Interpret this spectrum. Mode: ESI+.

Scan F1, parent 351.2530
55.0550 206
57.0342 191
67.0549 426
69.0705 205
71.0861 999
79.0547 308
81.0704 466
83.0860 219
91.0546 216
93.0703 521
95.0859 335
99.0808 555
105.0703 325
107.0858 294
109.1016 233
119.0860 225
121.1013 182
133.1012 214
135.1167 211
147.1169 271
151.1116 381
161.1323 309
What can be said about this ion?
Tentative: 10-Gingerol (C21H34O4, [M+H]+), CCCCCCCCCC(O)CC(=O)CCc1ccc(O)c(OC)c1, or a close isomer. The spectrum does not place double bonds or branches. Retention 330 s.

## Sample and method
Species: Euphorbiaceae
MS platform: Q-Exactive Plus
Preparation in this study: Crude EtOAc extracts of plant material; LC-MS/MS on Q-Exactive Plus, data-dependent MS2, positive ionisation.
Method: Q-Exactive Plus, ddMS2, positive mode
Extract: ethyl acetate
Setting: New Caledonia
Material: plant crude extract
Study: New Caledonian Euphorbiaceae part2
